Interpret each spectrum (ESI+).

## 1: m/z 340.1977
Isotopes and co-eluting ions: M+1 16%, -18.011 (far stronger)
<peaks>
  (69.070,5) <C5H9+>
  (86.096,52) <C5H12N+>
  (93.045,5) <C5H5N2+>
  (110.071,100) <C5H8N3+>
  (156.077,71) <C6H10N3O2+>
  (157.134,12) <C8H17N2O+>
  (159.992,6)
  (181.133,7) <C10H17N2O+>
  (185.790,4)
  (249.812,5)
</peaks>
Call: Ion C15H26N5O4+, likely [M+H]+ of C15H25N5O4; structure open. It comes off at 10.5 min. CE 50.
Chance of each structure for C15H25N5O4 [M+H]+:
  CCC(C)C(NC(=O)C(C)N)C(=O)NC(Cc1cnc[nH]1)C(=O)O 46%
  CC(C)CC(NC(=O)C(C)N)C(=O)NC(Cc1cnc[nH]1)C(=O)O 5%
  something else 49%

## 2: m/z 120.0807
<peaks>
  (56.049,42) <C3H6N+>
  (57.033,3)
  (74.060,46)
  (77.039,3) <C6H5+>
  (84.044,3)
  (91.054,5) <C7H7+>
  (93.070,11) <C7H9+>
  (102.055,10)
  (103.054,46) <C8H7+>
  (120.081,100) <precursor>
</peaks>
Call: The ion is C8H10N+. May be an in-source fragment. It comes off at 10.5 min. CE 50.

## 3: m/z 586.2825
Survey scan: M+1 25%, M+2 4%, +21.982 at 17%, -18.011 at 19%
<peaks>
  (70.065,100) <C4H8N+>
  (84.081,4) <C5H10N+>
  (86.060,19) <C4H8NO+>
  (127.087,5) <C6H11N2O+>
  (143.081,13) <C6H11N2O2+>
  (171.076,15) <C7H11N2O3+>
  (242.114,8) <C10H16N3O4+>
  (361.171,12) <C14H25N4O7+>
  (458.225,19) <C19H32N5O8+>
</peaks>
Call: Ion C24H40N7O10+, likely [M+H]+ of C24H39N7O10; structure open. Class: Polypeptides. It comes off at 10.5 min. CE 50.

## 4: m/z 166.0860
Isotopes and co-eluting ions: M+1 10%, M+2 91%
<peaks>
  (103.054,15) <C8H7+>
  (120.081,100) <C8H10N+>
</peaks>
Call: Phenylalanine, C9H11NO2, [M+H]+, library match (level 2). SMILES C(c1ccccc1)C(N)C(=O)O. Class: Organic acids and derivatives / Carboxylic acids and derivatives. It comes off at 10.5 min. CE 50.

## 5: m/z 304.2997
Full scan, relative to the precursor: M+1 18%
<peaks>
  (58.065,38) <C3H8N+>
  (70.065,10) <C4H8N+>
  (91.054,100) <C7H7+>
  (212.237,23) <C14H30N+>
  (304.299,28) <precursor>
</peaks>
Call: The ion is C21H38N+. Class: Benzene and substituted derivatives. It comes off at 10.5 min. CE 50.

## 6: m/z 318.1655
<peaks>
  (70.065,75) <C4H8N+>
  (84.081,87) <C5H10N+>
  (86.096,100) <C5H12N+>
  (110.107,34)
  (129.103,39) <C6H13N2O+>
  (205.082,72) <C7H13N2O5+>
</peaks>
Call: Ion C13H24N3O6+, likely [M+H]+ of C13H23N3O6; structure open. It comes off at 10.5 min. CE 50.

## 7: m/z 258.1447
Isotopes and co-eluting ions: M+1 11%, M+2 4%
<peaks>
  (56.049,5) <C3H6N+>
  (70.065,12) <C4H8N+>
  (84.044,41) <C4H6NO+>
  (84.081,100) <C5H10N+>
  (96.081,15) <C6H10N+>
  (102.055,8) <C4H8NO2+>
  (129.102,36) <C6H13N2O+>
  (130.086,23) <C6H12NO2+>
  (147.113,8) <C6H15N2O2+>
  (157.097,6) <C7H13N2O2+>
  (199.108,6) <C9H15N2O3+>
  (258.145,10) <precursor>
</peaks>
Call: The ion is C11H20N3O4+. Class: Carboxylic acids and derivatives. It comes off at 10.5 min. CE 50.

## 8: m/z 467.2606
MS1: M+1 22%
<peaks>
  (58.065,20) <C3H8N+>
  (70.065,20) <C4H8N+>
  (84.081,80) <C5H10N+>
  (110.071,100) <C5H8N3+>
  (110.097,37) <C7H12N+>
  (112.112,12) <C7H14N+>
  (120.093,10)
  (127.123,28) <C7H15N2+>
  (154.892,8)
  (155.118,68) <C8H15N2O+>
  (156.076,83) <C6H10N3O2+>
  (157.924,9)
  (182.093,10) <C10H14O3+•>
  (195.185,8) <C12H23N2+>
</peaks>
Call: Formula only (level 4): C21H34N6O6, [M+H]+. It comes off at 10.5 min. CE 50.

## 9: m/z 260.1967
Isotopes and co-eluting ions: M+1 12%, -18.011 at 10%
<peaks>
  (70.065,10)
  (84.081,100) <C5H10N+>
  (86.096,10) <C5H12N+>
  (129.102,7) <C6H13N2O+>
  (130.086,8) <C6H12NO2+>
  (147.113,7) <C6H15N2O2+>
</peaks>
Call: [M+H]+, C12H25N3O3, CC(C)CC(NC(=O)C(N)CCCCN)C(=O)O, H-Lys-Leu-OH [level 2] Regioisomers cannot be ruled out by MS2. It comes off at 10.5 min. CE 50.

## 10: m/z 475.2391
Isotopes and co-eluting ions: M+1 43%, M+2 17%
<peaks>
  (56.971,14)
  (70.029,21) <C3H4NO+>
  (70.065,29) <C4H8N+>
  (72.081,92) <C4H10N+>
  (84.044,22) <C4H6NO+>
  (86.096,100) <C5H12N+>
  (130.049,21) <C5H8NO3+>
  (231.225,14)
  (263.088,20)
  (273.775,17)
  (273.873,17)
  (422.986,14)
</peaks>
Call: Ion C20H35N4O9+, likely [M+H]+ of C20H34N4O9; structure open. Class: Polypeptides. It comes off at 10.5 min. CE 50.

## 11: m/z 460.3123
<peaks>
  (56.049,13) <C3H6N+>
  (61.011,6)
  (70.065,100) <C4H8N+>
  (72.081,23) <C4H10N+>
  (84.081,31) <C5H10N+>
  (86.096,23) <C5H12N+>
  (104.053,10)
  (116.070,6) <C5H10NO2+>
  (127.087,10) <C6H11N2O+>
  (129.102,17) <C6H13N2O+>
  (130.086,7) <C6H12NO2+>
  (147.113,6) <C6H15N2O2+>
  (172.916,5)
  (185.165,11) <C10H21N2O+>
  (248.159,7)
  (255.145,16) <C11H19N4O3+>
  (312.168,9)
</peaks>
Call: Ion C21H42N5O6+, likely [M+H]+ of C21H41N5O6; structure open. Class: Polypeptides. It comes off at 10.5 min. CE 50.

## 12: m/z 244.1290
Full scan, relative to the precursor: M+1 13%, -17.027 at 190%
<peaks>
  (55.054,8) <C4H7+>
  (58.065,14) <C3H8N+>
  (67.054,5) <C5H7+>
  (68.050,7) <C4H6N+>
  (70.065,100) <C4H8N+>
  (81.044,5) <C4H5N2+>
  (84.081,96) <C5H10N+>
  (85.040,10) <C3H5N2O+>
  (96.081,7) <C6H10N+>
  (97.040,8) <C4H5N2O+>
  (110.096,25) <C7H12N+>
  (111.092,8) <C6H11N2+>
  (112.076,5) <C6H10NO+>
  (112.112,8) <C7H14N+>
  (113.034,20) <C4H5N2O2+>
  (115.086,6) <C5H11N2O+>
  (124.076,17) <C7H10NO+>
  (129.102,6) <C6H13N2O+>
  (130.051,6) <C5H8NO3+>
  (130.086,13) <C6H12NO2+>
  (139.086,60) <C7H11N2O+>
  (167.081,39) <C8H11N2O2+>
  (173.129,28) <C8H17N2O2+>
  (209.092,58) <C10H13N2O3+>
  (209.130,5)
  (211.043,5)
  (227.102,33) <C10H15N2O4+>
  (244.130,12) <precursor>
</peaks>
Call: Best ion formula, uncertain: C10H18N3O4+. It comes off at 10.5 min. CE 50.

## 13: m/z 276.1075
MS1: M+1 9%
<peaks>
  (55.054,100) <C4H7+>
  (56.049,15) <C3H6N+>
  (59.049,13) <C3H7O+>
  (83.049,22) <C5H7O+>
  (84.081,44) <C5H10N+>
  (88.039,56) <C3H6NO2+>
  (96.081,51) <C6H10N+>
  (100.075,25) <C5H10NO+>
  (101.060,57) <C5H9O2+>
  (124.076,28) <C7H10NO+>
  (142.087,22) <C7H12NO2+>
  (152.070,98) <C8H10NO2+>
  (164.035,16)
  (166.085,17) <C9H12NO2+>
  (170.081,21) <C8H12NO3+>
  (188.092,43) <C8H14NO4+>
</peaks>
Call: Ion C11H18NO7+, likely [M+H]+ of C11H17NO7; structure open. Class: Carboxylic acids and derivatives. It comes off at 10.5 min. CE 50.

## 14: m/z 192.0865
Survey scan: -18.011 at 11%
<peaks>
  (56.050,47) <C3H6N+>
  (57.034,58) <C3H5O+>
  (88.039,43) <C3H6NO2+>
  (104.071,29) <C4H10NO2+>
  (146.081,100) <C6H12NO3+>
  (146.096,29)
  (174.076,17) <C7H12NO4+>
  (192.087,21) <precursor>
</peaks>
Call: Ion C7H14NO5+, likely [M+H]+ of C7H13NO5; structure open. Class: Carboxylic acids and derivatives. It comes off at 10.5 min. CE 50.
Chance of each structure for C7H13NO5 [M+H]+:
  CC1(C(=O)O)NC(CO)(CO)CO1 34%
  something else 66%

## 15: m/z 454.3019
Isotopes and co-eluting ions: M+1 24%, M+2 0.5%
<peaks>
  (70.065,100) <C4H8N+>
  (84.081,9) <C5H10N+>
  (86.096,18) <C5H12N+>
  (98.060,11) <C5H8NO+>
  (126.055,4) <C6H8NO2+>
  (129.102,5) <C6H13N2O+>
  (130.086,5) <C6H12NO2+>
  (147.113,7) <C6H15N2O2+>
  (183.149,11) <C10H19N2O+>
  (211.144,7) <C11H19N2O2+>
  (244.165,16) <C11H22N3O3+>
  (341.218,24) <C16H29N4O4+>
</peaks>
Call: Ion C22H40N5O5+, likely [M+H]+ of C22H39N5O5; structure open. Class: Polypeptides. It comes off at 10.5 min. CE 50.
Chance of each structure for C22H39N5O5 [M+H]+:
  CCC(C)C(N)C(=O)N1CCCC1C(=O)N1CCCC1C(=O)NC(CCCCN)C(=O)O (in silico) 20%
  something else 80%

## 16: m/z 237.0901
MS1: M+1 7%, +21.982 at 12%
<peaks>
  (56.049,79) <C3H6N+>
  (71.060,23) <C3H7N2+>
  (74.060,83) <C3H8NO+>
  (84.044,33) <C4H6NO+>
  (99.055,100) <C4H7N2O+>
  (110.071,18)
  (120.081,15) <C8H10N+>
  (127.086,41) <C6H11N2O+>
  (130.050,13) <C5H8NO3+>
  (145.061,13) <C5H9N2O3+>
  (173.092,93) <C7H13N2O3+>
  (192.871,9)
</peaks>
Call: Ion C8H17N2O4S+, likely [M+H]+ of C8H16N2O4S; structure open. Class: Carboxylic acids and derivatives. It comes off at 10.5 min. CE 50.
Chance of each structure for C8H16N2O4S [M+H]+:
  2-(2-aminopropanoylamino)-4-methylsulfinylbutanoic acid, CC(N)C(=O)NC(CCS(C)=O)C(=O)O 17%
  CC(NC(=O)C(N)CCS(C)=O)C(=O)O (in silico) 5%
  something else 78%

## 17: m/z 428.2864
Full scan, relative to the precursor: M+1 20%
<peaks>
  (70.065,100) <C4H8N+>
  (84.080,35) <C5H10N+>
  (86.097,7) <C5H12N+>
  (127.086,6) <C6H11N2O+>
  (129.102,26) <C6H13N2O+>
  (187.108,34) <C8H15N2O3+>
  (244.165,5) <C11H22N3O3+>
</peaks>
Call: Ion C20H38N5O5+, likely [M+H]+ of C20H37N5O5; structure open. It comes off at 10.5 min. CE 50.

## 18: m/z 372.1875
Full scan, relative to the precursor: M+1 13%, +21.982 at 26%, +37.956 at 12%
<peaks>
  (70.065,100) <C4H8N+>
  (71.068,8)
  (72.081,8) <C4H10N+>
  (84.044,6) <C4H6NO+>
  (127.086,8) <C6H11N2O+>
  (130.050,7) <C5H8NO3+>
  (147.077,10) <C5H11N2O3+>
  (175.120,9)
  (176.122,6)
  (244.129,10) <C10H18N3O4+>
</peaks>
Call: Ion C15H26N5O6+, likely [M+H]+ of C15H25N5O6; structure open. Class: Polypeptides. It comes off at 10.5 min. CE 50.
Chance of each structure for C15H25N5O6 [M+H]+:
  CC(N)C(=O)NCC(=O)N1CCCC1C(=O)NC(CCC(N)=O)C(=O)O (in silico) 20%
  something else 80%

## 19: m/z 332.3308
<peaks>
  (58.065,37) <C3H8N+>
  (70.065,6) <C4H8N+>
  (84.081,100) <C5H10N+>
  (85.084,34)
  (86.096,15) <C5H12N+>
  (87.100,6)
  (91.054,90) <C7H7+>
  (129.102,36)
  (130.106,19)
  (198.169,6)
  (240.269,21) <C16H34N+>
  (332.331,33) <precursor>
</peaks>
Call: Benzyl-dimethyl-tetradecylammonium, CCCCCCCCCCCCCC[N+](C)(C)Cc1ccccc1 or a close isomer (C23H42N, [M]+). It comes off at 10.5 min. CE 50.
Chance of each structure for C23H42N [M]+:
  Benzyl-dimethyl-tetradecylammonium, CCCCCCCCCCCCCC[N+](C)(C)Cc1ccccc1 92%
  something else 8%

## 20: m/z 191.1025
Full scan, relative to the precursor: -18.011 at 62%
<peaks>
  (44.049,100) <C2H6N+>
  (56.049,27) <C3H6N+>
  (74.060,86) <C3H8NO+>
  (120.066,33) <C4H10NO3+>
</peaks>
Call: Ion C7H15N2O4+, likely [M+H]+ of C7H14N2O4; structure open. Class: Carboxylic acids and derivatives. It comes off at 10.5 min. CE 50.
Chance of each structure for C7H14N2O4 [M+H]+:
  alanyl-threonine, CC(N)C(=O)NC(C(=O)O)C(C)O 36%
  something else 64%

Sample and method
MS platform: Thermo Orbitrap Exploris 240
Run type: pooled QC
This injection: material: Bacterial cells
Dataset: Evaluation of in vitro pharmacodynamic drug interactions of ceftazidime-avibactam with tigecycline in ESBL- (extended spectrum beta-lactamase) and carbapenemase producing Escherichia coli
